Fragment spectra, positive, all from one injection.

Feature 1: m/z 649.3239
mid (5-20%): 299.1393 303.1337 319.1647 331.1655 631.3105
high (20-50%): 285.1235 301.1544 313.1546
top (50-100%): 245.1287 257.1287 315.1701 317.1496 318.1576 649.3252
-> C35H45N4O8+; most likely C35H44N4O8 as [M+H]+. No structure assigned. Confidence 0.96. Retention 8.3 min.
Assigned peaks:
- 649.3252 C35H45N4O8+ precursor
- 331.1655 C18H23N2O4+
- 319.1647 C17H23N2O4+
- 318.1576 C17H22N2O4+•
- 317.1496 C17H21N2O4+
- 315.1701 C18H23N2O3+
- 313.1546 C18H21N2O3+
- 303.1337 C16H19N2O4+
- 301.1544 C17H21N2O3+
- 299.1393 C17H19N2O3+
- 285.1235 C16H17N2O3+
- 257.1287 C15H17N2O2+
- 245.1287 C14H17N2O2+

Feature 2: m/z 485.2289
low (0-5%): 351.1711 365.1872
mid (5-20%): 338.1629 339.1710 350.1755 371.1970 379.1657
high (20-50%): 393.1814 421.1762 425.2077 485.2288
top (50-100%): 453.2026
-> The ion is C26H33N2O7+. Confidence 0.97. Retention 8.4 min.
Assigned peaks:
- 485.2288 C26H33N2O7+ precursor
- 453.2026 C25H29N2O6+ (loss of CH4O)
- 425.2077 C24H29N2O5+ (loss of C2H4O2)
- 421.1762 C24H25N2O5+ (loss of C2H8O2)
- 393.1814 C23H25N2O4+ (loss of C3H8O3)
- 379.1657 C22H23N2O4+ (loss of C4H10O3)
- 371.1970 C21H27N2O4+ (loss of C5H6O3)
- 365.1872 C22H25N2O3+ (loss of C4H8O4)
- 351.1711 C21H23N2O3+ (loss of C5H10O4)
- 350.1755 C22H24NO3+ (loss of C4H9NO4)
- 339.1710 C20H23N2O3+ (loss of C6H10O4)

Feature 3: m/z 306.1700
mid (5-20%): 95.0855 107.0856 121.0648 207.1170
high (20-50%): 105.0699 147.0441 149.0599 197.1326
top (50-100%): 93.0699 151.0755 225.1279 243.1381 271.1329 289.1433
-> C17H24NO4+; most likely C17H20O4 as [M+NH4]+. No structure assigned. Confidence 0.99. Retention 8.4 min.
Assigned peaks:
- 289.1433 C17H21O4+ (loss of NH3)
- 271.1329 C17H19O3+ (loss of H2O + NH3)
- 243.1381 C16H19O2+ (loss of CH5NO2)
- 225.1279 C16H17O+ (loss of CH7NO3)
- 207.1170 C16H15+ (loss of CH9NO4)
- 197.1326 C15H17+ (loss of C2H7NO4)
- 151.0755 C9H11O2+ (loss of C8H13NO2)
- 149.0599 C9H9O2+ (loss of C8H15NO2)
- 147.0441 C9H7O2+ (loss of C8H17NO2)
- 121.0648 C8H9O+ (loss of C9H15NO3)
- 107.0856 C8H11+ (loss of C9H13NO4)
- 105.0699 C8H9+
- 95.0855 C7H11+
- 93.0699 C7H9+

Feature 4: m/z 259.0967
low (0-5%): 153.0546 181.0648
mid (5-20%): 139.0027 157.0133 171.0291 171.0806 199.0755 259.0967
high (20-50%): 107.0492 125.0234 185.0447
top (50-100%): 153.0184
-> The ion is C15H15O4+. Confidence 0.99. Retention 8.4 min.
Assigned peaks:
- 259.0967 C15H15O4+ precursor
- 199.0755 C13H11O2+ (loss of C2H4O2)
- 181.0648 C13H9O+ (loss of C2H6O3)
- 171.0806 C12H11O+ (loss of C3H4O3)
- 153.0546 C8H9O3+ (loss of C7H6O)
- 153.0184 C7H5O4+ (loss of C8H10)
- 125.0234 C6H5O3+ (loss of C9H10O)
- 107.0492 C7H7O+ (loss of C8H8O3)

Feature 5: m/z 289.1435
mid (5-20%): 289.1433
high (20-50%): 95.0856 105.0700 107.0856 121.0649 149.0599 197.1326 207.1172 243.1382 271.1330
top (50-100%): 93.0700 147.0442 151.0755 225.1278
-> The ion is C17H21O4+. Confidence 1.00. Co-elutes with scan 3, which gives this ion as a fragment: possibly formed in the source. Retention 8.4 min.
Assigned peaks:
- 289.1433 C17H21O4+ precursor
- 271.1330 C17H19O3+ (loss of H2O)
- 243.1382 C16H19O2+ (loss of CH2O2)
- 225.1278 C16H17O+ (loss of CH2O2 + H2O)
- 207.1172 C16H15+ (loss of CH6O4)
- 197.1326 C15H17+ (loss of C2H4O4)
- 151.0755 C9H11O2+ (loss of C8H10O2)
- 149.0599 C9H9O2+ (loss of C8H12O2)
- 147.0442 C9H7O2+ (loss of C8H14O2)
- 121.0649 C8H9O+ (loss of C9H12O3)
- 107.0856 C8H11+ (loss of C9H10O4)
- 105.0700 C8H9+ (loss of C9H12O4)
- 95.0856 C7H11+ (loss of C10H10O4)
- 93.0700 C7H9+ (loss of C10H12O4)

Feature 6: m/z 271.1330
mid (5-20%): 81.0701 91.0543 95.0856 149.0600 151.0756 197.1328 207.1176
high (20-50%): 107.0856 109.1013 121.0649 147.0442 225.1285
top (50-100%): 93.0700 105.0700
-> The ion is C17H19O3+. Confidence 1.00. May be an in-source fragment of scan 3. Retention 8.4 min.
Assigned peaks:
- 225.1285 C16H17O+ (loss of CH2O2)
- 207.1176 C16H15+ (loss of CH2O2 + H2O)
- 197.1328 C15H17+ (loss of C2H2O3)
- 151.0756 C9H11O2+ (loss of C8H8O)
- 149.0600 C9H9O2+ (loss of C8H10O)
- 147.0442 C9H7O2+ (loss of C8H12O)
- 121.0649 C8H9O+ (loss of C9H10O2)
- 109.1013 C8H13+ (loss of C9H6O3)
- 107.0856 C8H11+ (loss of C9H8O3)
- 105.0700 C8H9+ (loss of C9H10O3)
- 95.0856 C7H11+ (loss of C10H8O3)
- 93.0700 C7H9+ (loss of C10H10O3)
- 91.0543 C7H7+ (loss of C10H12O3)
- 81.0701 C6H9+ (loss of C11H10O3)

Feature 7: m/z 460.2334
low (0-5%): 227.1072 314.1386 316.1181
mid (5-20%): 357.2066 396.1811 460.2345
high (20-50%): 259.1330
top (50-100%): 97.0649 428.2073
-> C25H34NO7+; most likely C25H33NO7 as [M+H]+. No structure assigned. Confidence 0.85. Retention 8.4 min.
Assigned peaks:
- 460.2345 C25H34NO7+ precursor
- 428.2073 C24H30NO6+ (loss of CH4O)
- 396.1811 C23H26NO5+ (loss of C2H8O2)
- 357.2066 C22H29O4+ (loss of C3H5NO3)
- 316.1181 C17H18NO5+ (loss of C8H16O2)
- 314.1386 C18H20NO4+ (loss of C7H14O3)
- 259.1330 C16H19O3+
- 227.1072 C15H15O2+
- 97.0649 C6H9O+

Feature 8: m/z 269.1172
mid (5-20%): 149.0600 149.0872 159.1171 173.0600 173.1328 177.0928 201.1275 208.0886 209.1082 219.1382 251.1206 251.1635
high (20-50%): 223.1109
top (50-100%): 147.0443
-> The ion is C17H17O3+. Confidence 1.00. Retention 8.5 min.
Assigned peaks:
- 208.0886 C15H12O+•
- 173.0600 C11H9O2+ (loss of C6H8O)
- 149.0600 C9H9O2+ (loss of C8H8O)
- 147.0443 C9H7O2+ (loss of C8H10O)

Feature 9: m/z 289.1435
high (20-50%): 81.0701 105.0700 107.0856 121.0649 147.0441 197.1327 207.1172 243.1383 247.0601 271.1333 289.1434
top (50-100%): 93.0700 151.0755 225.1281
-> C17H21O4+; most likely C17H20O4 as [M+H]+. No structure assigned. Confidence 0.79. Retention 8.6 min.
Assigned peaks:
- 289.1434 C17H21O4+ precursor
- 271.1333 C17H19O3+ (loss of H2O)
- 243.1383 C16H19O2+ (loss of CH2O2)
- 225.1281 C16H17O+ (loss of CH2O2 + H2O)
- 207.1172 C16H15+ (loss of CH6O4)
- 197.1327 C15H17+ (loss of C2H4O4)
- 151.0755 C9H11O2+ (loss of C8H10O2)
- 147.0441 C9H7O2+ (loss of C8H14O2)
- 121.0649 C8H9O+ (loss of C9H12O3)
- 107.0856 C8H11+ (loss of C9H10O4)
- 105.0700 C8H9+ (loss of C9H12O4)
- 93.0700 C7H9+ (loss of C10H12O4)
- 81.0701 C6H9+

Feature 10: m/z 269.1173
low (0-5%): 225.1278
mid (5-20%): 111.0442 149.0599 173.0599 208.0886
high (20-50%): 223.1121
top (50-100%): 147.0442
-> The ion is C17H17O3+. Confidence 1.00. Retention 8.6 min.
Assigned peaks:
- 225.1278 C16H17O+ (loss of CO2)
- 223.1121 C16H15O+ (loss of CH2O2)
- 208.0886 C15H12O+•
- 173.0599 C11H9O2+ (loss of C6H8O)
- 149.0599 C9H9O2+ (loss of C8H8O)
- 147.0442 C9H7O2+ (loss of C8H10O)
- 111.0442 C6H7O2+ (loss of C11H10O)

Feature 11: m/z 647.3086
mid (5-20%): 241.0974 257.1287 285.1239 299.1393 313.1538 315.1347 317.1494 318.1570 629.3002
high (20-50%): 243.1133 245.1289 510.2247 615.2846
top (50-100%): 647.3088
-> C35H43N4O8+; most likely C35H42N4O8 as [M+H]+. No structure assigned. Confidence 0.98. Retention 8.7 min.
Assigned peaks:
- 647.3088 C35H43N4O8+ precursor
- 510.2247 C27H32N3O7+ (loss of C8H11NO)
- 318.1570 C17H22N2O4+•
- 317.1494 C17H21N2O4+
- 315.1347 C17H19N2O4+
- 299.1393 C17H19N2O3+
- 285.1239 C16H17N2O3+
- 257.1287 C15H17N2O2+
- 245.1289 C14H17N2O2+
- 243.1133 C14H15N2O2+
- 241.0974 C14H13N2O2+

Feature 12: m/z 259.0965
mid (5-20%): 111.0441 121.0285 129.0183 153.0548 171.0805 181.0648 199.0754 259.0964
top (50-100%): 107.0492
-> The ion is C15H15O4+. Confidence 1.00. Retention 8.7 min.
Assigned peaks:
- 259.0964 C15H15O4+ precursor
- 199.0754 C13H11O2+ (loss of C2H4O2)
- 181.0648 C13H9O+ (loss of C2H6O3)
- 171.0805 C12H11O+ (loss of C3H4O3)
- 153.0548 C8H9O3+ (loss of C7H6O)
- 129.0183 C5H5O4+ (loss of C10H10)
- 121.0285 C7H5O2+ (loss of C8H10O2)
- 111.0441 C6H7O2+ (loss of C9H8O2)
- 107.0492 C7H7O+ (loss of C8H8O3)

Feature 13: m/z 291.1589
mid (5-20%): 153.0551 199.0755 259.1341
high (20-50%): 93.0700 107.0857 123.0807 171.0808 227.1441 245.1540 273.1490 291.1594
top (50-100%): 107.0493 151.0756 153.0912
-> The ion is C17H23O4+. Confidence 1.00. Retention 8.7 min.
Assigned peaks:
- 291.1594 C17H23O4+ precursor
- 273.1490 C17H21O3+ (loss of H2O)
- 259.1341 C16H19O3+ (loss of CH4O)
- 245.1540 C16H21O2+ (loss of CH2O2)
- 227.1441 C16H19O+ (loss of CH2O2 + H2O)
- 171.0808 C12H11O+ (loss of C5H12O3)
- 153.0912 C9H13O2+ (loss of C8H10O2)
- 153.0551 C8H9O3+ (loss of C9H14O)
- 151.0756 C9H11O2+ (loss of C8H12O2)
- 123.0807 C8H11O+ (loss of C9H12O3)
- 107.0857 C8H11+ (loss of C9H12O4)
- 107.0493 C7H7O+ (loss of C10H16O3)
- 93.0700 C7H9+ (loss of C10H14O4)

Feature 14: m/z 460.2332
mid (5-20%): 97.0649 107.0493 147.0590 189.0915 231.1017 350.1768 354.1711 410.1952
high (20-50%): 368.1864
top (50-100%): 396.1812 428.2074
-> C25H34NO7+; most likely C25H33NO7 as [M+H]+. No structure assigned. Confidence 0.94. Retention 8.7 min.
Assigned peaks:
- 428.2074 C24H30NO6+ (loss of CH4O)
- 396.1812 C23H26NO5+ (loss of C2H8O2)
- 368.1864 C22H26NO4+ (loss of C3H8O3)
- 354.1711 C21H24NO4+ (loss of C4H10O3)
- 231.1017 C14H15O3+
- 189.0915 C12H13O2+
- 107.0493 C7H7O+
- 97.0649 C6H9O+

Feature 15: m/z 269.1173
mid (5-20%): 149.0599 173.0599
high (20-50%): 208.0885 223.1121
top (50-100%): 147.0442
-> The ion is C17H17O3+. Confidence 1.00. Retention 8.8 min.
Assigned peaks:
- 223.1121 C16H15O+ (loss of CH2O2)
- 208.0885 C15H12O+•
- 173.0599 C11H9O2+ (loss of C6H8O)
- 149.0599 C9H9O2+ (loss of C8H8O)
- 147.0442 C9H7O2+ (loss of C8H10O)

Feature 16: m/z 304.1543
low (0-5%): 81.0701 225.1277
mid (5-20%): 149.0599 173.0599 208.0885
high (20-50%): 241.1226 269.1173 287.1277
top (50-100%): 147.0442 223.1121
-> C17H22NO4+; most likely C17H18O4 as [M+NH4]+. No structure assigned. Confidence 0.96. Retention 8.8 min.
Assigned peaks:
- 287.1277 C17H19O4+ (loss of NH3)
- 269.1173 C17H17O3+ (loss of H2O + NH3)
- 241.1226 C16H17O2+ (loss of CH5NO2)
- 225.1277 C16H17O+ (loss of CH5NO3)
- 223.1121 C16H15O+ (loss of CH7NO3)
- 173.0599 C11H9O2+ (loss of C6H13NO2)
- 149.0599 C9H9O2+ (loss of C8H13NO2)
- 147.0442 C9H7O2+ (loss of C8H15NO2)
- 81.0701 C6H9+

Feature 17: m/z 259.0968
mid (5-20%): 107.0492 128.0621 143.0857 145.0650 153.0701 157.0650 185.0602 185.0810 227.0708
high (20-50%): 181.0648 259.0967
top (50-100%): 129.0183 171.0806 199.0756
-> The ion is C15H15O4+. Confidence 1.00. Retention 8.8 min.
Assigned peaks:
- 259.0967 C15H15O4+ precursor
- 227.0708 C14H11O3+ (loss of CH4O)
- 199.0756 C13H11O2+ (loss of C2H4O2)
- 185.0602 C12H9O2+ (loss of C3H6O2)
- 181.0648 C13H9O+ (loss of C2H6O3)
- 171.0806 C12H11O+ (loss of C3H4O3)
- 157.0650 C11H9O+ (loss of C4H6O3)
- 153.0701 C12H9+ (loss of C3H6O4)
- 145.0650 C10H9O+ (loss of C5H6O3)
- 143.0857 C11H11+ (loss of C4H4O4)
- 129.0183 C5H5O4+ (loss of C10H10)
- 107.0492 C7H7O+ (loss of C8H8O3)

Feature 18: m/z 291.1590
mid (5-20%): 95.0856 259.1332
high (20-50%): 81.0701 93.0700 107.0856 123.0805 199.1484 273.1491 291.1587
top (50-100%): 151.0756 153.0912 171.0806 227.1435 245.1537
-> The ion is C17H23O4+. Confidence 1.00. Retention 8.9 min.
Assigned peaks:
- 291.1587 C17H23O4+ precursor
- 273.1491 C17H21O3+ (loss of H2O)
- 259.1332 C16H19O3+ (loss of CH4O)
- 245.1537 C16H21O2+ (loss of CH2O2)
- 227.1435 C16H19O+ (loss of CH2O2 + H2O)
- 199.1484 C15H19+ (loss of C2H4O4)
- 171.0806 C12H11O+ (loss of C5H12O3)
- 153.0912 C9H13O2+ (loss of C8H10O2)
- 151.0756 C9H11O2+ (loss of C8H12O2)
- 123.0805 C8H11O+ (loss of C9H12O3)
- 107.0856 C8H11+ (loss of C9H12O4)
- 95.0856 C7H11+ (loss of C10H12O4)
- 93.0700 C7H9+ (loss of C10H14O4)
- 81.0701 C6H9+

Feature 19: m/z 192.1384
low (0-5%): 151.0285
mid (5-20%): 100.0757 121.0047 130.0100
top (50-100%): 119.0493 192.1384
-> The ion is C12H18NO+. Confidence 1.00. Retention 8.9 min.
Assigned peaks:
- 192.1384 C12H18NO+ precursor
- 119.0493 C8H7O+ (loss of C4H11N)
- 100.0757 C5H10NO+ (loss of C7H8)

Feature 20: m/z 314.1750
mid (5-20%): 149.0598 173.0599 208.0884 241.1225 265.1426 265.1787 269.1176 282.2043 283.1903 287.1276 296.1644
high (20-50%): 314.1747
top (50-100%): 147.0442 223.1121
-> The ion is C19H24NO3+. Confidence 0.99. Retention 8.9 min.
Assigned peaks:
- 314.1747 C19H24NO3+ precursor
- 296.1644 C19H22NO2+ (loss of H2O)
- 269.1176 C17H17O3+ (loss of C2H7N)
- 241.1225 C16H17O2+ (loss of C3H7NO)
- 223.1121 C16H15O+ (loss of C3H9NO2)
- 173.0599 C11H9O2+ (loss of C8H15NO)
- 149.0598 C9H9O2+ (loss of C10H15NO)
- 147.0442 C9H7O2+ (loss of C10H17NO)

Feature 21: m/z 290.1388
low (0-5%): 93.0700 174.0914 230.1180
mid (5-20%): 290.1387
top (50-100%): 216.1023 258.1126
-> C16H20NO4+; most likely C16H19NO4 as [M+H]+. No structure assigned. Confidence 0.93. Retention 9.0 min.
Assigned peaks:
- 290.1387 C16H20NO4+ precursor
- 258.1126 C15H16NO3+ (loss of CH4O)
- 230.1180 C14H16NO2+ (loss of C2H4O2)
- 216.1023 C13H14NO2+ (loss of C3H6O2)
- 174.0914 C11H12NO+ (loss of C5H8O3)
- 93.0700 C7H9+ (loss of C9H11NO4)

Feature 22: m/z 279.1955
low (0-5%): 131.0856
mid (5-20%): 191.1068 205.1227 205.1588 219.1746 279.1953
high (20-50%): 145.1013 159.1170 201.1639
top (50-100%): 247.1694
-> The ion is C17H27O3+. Confidence 1.00. Retention 9.2 min.
Assigned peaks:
- 279.1953 C17H27O3+ precursor
- 247.1694 C16H23O2+ (loss of CH4O)
- 219.1746 C15H23O+ (loss of C2H4O2)
- 205.1588 C14H21O+ (loss of C3H6O2)
- 205.1227 C13H17O2+ (loss of C4H10O)
- 201.1639 C15H21+ (loss of C2H6O3)
- 191.1068 C12H15O2+ (loss of C5H12O)
- 159.1170 C12H15+ (loss of C5H12O3)
- 145.1013 C11H13+ (loss of C6H14O3)
- 131.0856 C10H11+ (loss of C7H16O3)

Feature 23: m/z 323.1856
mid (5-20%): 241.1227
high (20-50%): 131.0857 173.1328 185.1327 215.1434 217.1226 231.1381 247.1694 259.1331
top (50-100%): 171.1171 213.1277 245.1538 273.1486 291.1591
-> The ion is C18H27O5+. Confidence 1.00. Retention 9.2 min.
Assigned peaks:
- 291.1591 C17H23O4+ (loss of CH4O)
- 273.1486 C17H21O3+ (loss of CH6O2)
- 259.1331 C16H19O3+ (loss of C2H8O2)
- 247.1694 C16H23O2+ (loss of C2H4O3)
- 245.1538 C16H21O2+ (loss of C2H6O3)
- 241.1227 C16H17O2+ (loss of C2H10O3)
- 231.1381 C15H19O2+ (loss of C3H8O3)
- 217.1226 C14H17O2+ (loss of C4H10O3)
- 215.1434 C15H19O+ (loss of C3H8O4)
- 213.1277 C15H17O+ (loss of C3H10O4)
- 185.1327 C14H17+ (loss of C4H10O5)
- 173.1328 C13H17+ (loss of C5H10O5)
- 171.1171 C13H15+ (loss of C5H12O5)
- 131.0857 C10H11+ (loss of C8H16O5)

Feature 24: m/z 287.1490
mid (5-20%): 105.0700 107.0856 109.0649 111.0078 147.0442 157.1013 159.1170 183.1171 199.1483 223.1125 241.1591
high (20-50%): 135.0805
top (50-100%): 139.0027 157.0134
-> The ion is C14H23O6+. This ion alone may not settle the call. Confidence 0.95. Retention 9.3 min.
Assigned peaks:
- 159.1170 C12H15+ (loss of C2H8O6)
- 157.1013 C12H13+ (loss of C2H10O6)
- 157.0134 C6H5O5+ (loss of C8H18O)
- 147.0442 C9H7O2+ (loss of C5H16O4)
- 135.0805 C9H11O+ (loss of C5H12O5)
- 111.0078 C5H3O3+ (loss of C9H20O3)
- 109.0649 C7H9O+ (loss of C7H14O5)
- 107.0856 C8H11+ (loss of C6H12O6)
- 105.0700 C8H9+ (loss of C6H14O6)

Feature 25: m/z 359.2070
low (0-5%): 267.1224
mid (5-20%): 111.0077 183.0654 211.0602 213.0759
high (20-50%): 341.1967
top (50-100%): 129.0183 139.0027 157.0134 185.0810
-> The ion is C18H31O7+. Confidence 1.00. Retention 9.4 min.
Assigned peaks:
- 341.1967 C18H29O6+ (loss of H2O)
- 213.0759 C10H13O5+ (loss of C8H18O2)
- 185.0810 C9H13O4+ (loss of C9H18O3)
- 183.0654 C9H11O4+ (loss of C9H20O3)
- 157.0134 C6H5O5+
- 129.0183 C5H5O4+
- 111.0077 C5H3O3+

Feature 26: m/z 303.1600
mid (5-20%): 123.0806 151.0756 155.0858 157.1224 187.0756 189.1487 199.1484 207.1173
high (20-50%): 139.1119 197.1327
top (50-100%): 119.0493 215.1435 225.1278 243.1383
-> The ion is C18H23O4+. Confidence 1.00. Retention 9.4 min.
Assigned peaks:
- 243.1383 C16H19O2+ (loss of C2H4O2)
- 225.1278 C16H17O+ (loss of C2H6O3)
- 215.1435 C15H19O+ (loss of C3H4O3)
- 207.1173 C16H15+ (loss of C2H8O4)
- 199.1484 C15H19+ (loss of C3H4O4)
- 197.1327 C15H17+ (loss of C3H6O4)
- 187.0756 C12H11O2+ (loss of C6H12O2)
- 157.1224 C9H17O2+ (loss of C9H6O2)
- 155.0858 C12H11+ (loss of C6H12O4)
- 151.0756 C9H11O2+ (loss of C9H12O2)
- 139.1119 C9H15O+ (loss of C9H8O3)
- 123.0806 C8H11O+ (loss of C10H12O3)
- 119.0493 C8H7O+ (loss of C10H16O3)

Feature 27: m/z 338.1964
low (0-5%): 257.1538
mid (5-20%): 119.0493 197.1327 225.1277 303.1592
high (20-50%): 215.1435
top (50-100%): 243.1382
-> The ion is C18H28NO5+. Confidence 1.00. Retention 9.4 min.
Assigned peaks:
- 303.1592 C18H23O4+ (loss of H2O + NH3)
- 257.1538 C17H21O2+ (loss of CH7NO3)
- 243.1382 C16H19O2+ (loss of C2H9NO3)
- 225.1277 C16H17O+ (loss of C2H11NO4)
- 215.1435 C15H19O+ (loss of C3H9NO4)
- 197.1327 C15H17+ (loss of C3H11NO5)
- 119.0493 C8H7O+

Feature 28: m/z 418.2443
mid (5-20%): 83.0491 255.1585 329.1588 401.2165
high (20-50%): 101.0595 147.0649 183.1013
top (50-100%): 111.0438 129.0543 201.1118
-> The ion is C20H36NO8+. Confidence 1.00. Retention 9.5 min.
Assigned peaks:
- 401.2165 C20H33O8+ (loss of NH3)
- 329.1588 C16H25O7+ (loss of C4H11NO)
- 255.1585 C14H23O4+ (loss of C6H13NO4)
- 201.1118 C10H17O4+
- 183.1013 C10H15O3+
- 147.0649 C6H11O4+
- 129.0543 C6H9O3+
- 111.0438 C6H7O2+
- 101.0595 C5H9O2+
- 83.0491 C5H7O+

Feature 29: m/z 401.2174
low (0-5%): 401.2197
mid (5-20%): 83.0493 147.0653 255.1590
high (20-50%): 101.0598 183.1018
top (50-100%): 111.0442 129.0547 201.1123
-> The ion is C20H33O8+. Confidence 1.00. Retention 9.5 min.
Assigned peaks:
- 401.2197 C20H33O8+ precursor
- 255.1590 C14H23O4+ (loss of C6H10O4)
- 201.1123 C10H17O4+
- 183.1018 C10H15O3+
- 147.0653 C6H11O4+
- 129.0547 C6H9O3+
- 111.0442 C6H7O2+
- 101.0598 C5H9O2+
- 83.0493 C5H7O+

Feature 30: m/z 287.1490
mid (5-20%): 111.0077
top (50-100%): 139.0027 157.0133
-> C14H23O6+; most likely C14H22O6 as [M+H]+. No structure assigned. Confidence 0.74. Retention 9.7 min.
Assigned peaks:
- 157.0133 C6H5O5+ (loss of C8H18O)
- 111.0077 C5H3O3+ (loss of C9H20O3)

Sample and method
Source given for the study: environmental samples
Mass spectrometer: Q Exactive
Run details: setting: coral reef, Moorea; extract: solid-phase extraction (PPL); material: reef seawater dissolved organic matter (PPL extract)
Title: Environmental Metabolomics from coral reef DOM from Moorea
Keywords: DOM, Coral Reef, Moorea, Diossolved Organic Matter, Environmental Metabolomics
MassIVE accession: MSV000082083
